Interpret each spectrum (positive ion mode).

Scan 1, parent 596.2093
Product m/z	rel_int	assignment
97.0285	45	C5H5O2+
107.0491	559	C7H7O+
131.0491	236	C9H7O+
133.0648	65	C9H9O+
147.0440	999
148.0474	93
149.0598	48	C9H9O2+
159.0441	43	C10H7O2+
167.0339	96	C8H7O4+
177.0546	176	C10H9O3+
253.0858	65	C16H13O3+
287.0909	204	C16H15O5+
309.0960	73	C15H17O7+
Best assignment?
Likely formula C31H30O11 ([M+NH4]+, ion C31H34NO11+). Observed at 4.1 min.

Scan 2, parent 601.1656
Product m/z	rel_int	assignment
69.0337	60	C4H5O+
74.0966	210
97.0287	104	C5H5O2+
105.0335	395	C7H5O+
107.0492	559	C7H7O+
108.0525	76
109.0285	79	C6H5O2+
121.0648	29	C8H9O+
123.0440	65	C7H7O2+
127.0389	86	C6H7O3+
129.0311	282	C7H6NaO+
131.0490	167	C9H7O+
133.0652	25	C9H9O+
137.0599	104	C8H9O2+
147.0441	617
148.0472	66
151.0388	52	C8H7O3+
165.0549	76	C9H9O3+
167.0330	119	C8H7O4+
167.0703	52	C9H11O3+
177.0547	180	C10H9O3+
179.0333	64	C9H7O4+
187.0363	117	C9H8NaO3+
193.0495	135	C10H9O4+
194.0527	71
197.0452	43	C9H9O5+
249.0753	96	C13H13O5+
287.0899	52
313.1063	26
314.1106	54
319.0811	26
331.0785	474	C15H16NaO7+
332.0827	56
437.1203	83
557.1789	78	C30H30NaO9+
601.1682	999	precursor
Identity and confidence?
Likely formula C31H30O11 ([M+Na]+, ion C31H30NaO11+). Another ion of the same compound would help confirm this. Observed at 4.1 min.

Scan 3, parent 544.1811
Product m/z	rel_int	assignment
105.0336	168	C7H5O+
107.0492	999	C7H7O+
108.0525	65
125.0234	454	C6H5O3+
135.0440	40	C8H7O2+
247.0602	46	C13H11O5+
Annotation?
Likely formula C27H26O11 ([M+NH4]+, ion C27H30NO11+). Observed at 4.1 min.

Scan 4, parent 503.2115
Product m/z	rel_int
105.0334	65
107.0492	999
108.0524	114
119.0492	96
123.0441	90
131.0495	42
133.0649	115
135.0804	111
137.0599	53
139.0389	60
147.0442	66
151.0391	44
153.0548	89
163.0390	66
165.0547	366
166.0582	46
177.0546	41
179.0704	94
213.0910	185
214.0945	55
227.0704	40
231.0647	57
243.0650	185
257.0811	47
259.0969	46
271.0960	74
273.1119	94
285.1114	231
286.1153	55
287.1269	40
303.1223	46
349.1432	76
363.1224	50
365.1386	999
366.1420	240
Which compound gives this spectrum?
No confident match or formula. Observed at 4.1 min.

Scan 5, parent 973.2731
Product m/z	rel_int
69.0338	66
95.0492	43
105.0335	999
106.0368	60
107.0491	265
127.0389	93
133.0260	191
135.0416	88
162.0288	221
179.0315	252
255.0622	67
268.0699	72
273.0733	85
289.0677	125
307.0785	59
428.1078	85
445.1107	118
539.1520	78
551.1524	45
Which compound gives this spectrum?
Not annotated. Observed at 4.2 min.

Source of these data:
Source: Mus musculus
MS platform: Q Exactive
Study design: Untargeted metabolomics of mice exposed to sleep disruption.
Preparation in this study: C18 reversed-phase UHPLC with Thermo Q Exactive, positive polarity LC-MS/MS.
Treatment: sleep disruption (group not specified)
Method: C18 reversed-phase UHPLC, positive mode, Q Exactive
Strain: C57BL/6N
Data set: ONR MouseStudy
Keywords: Sleep disruption
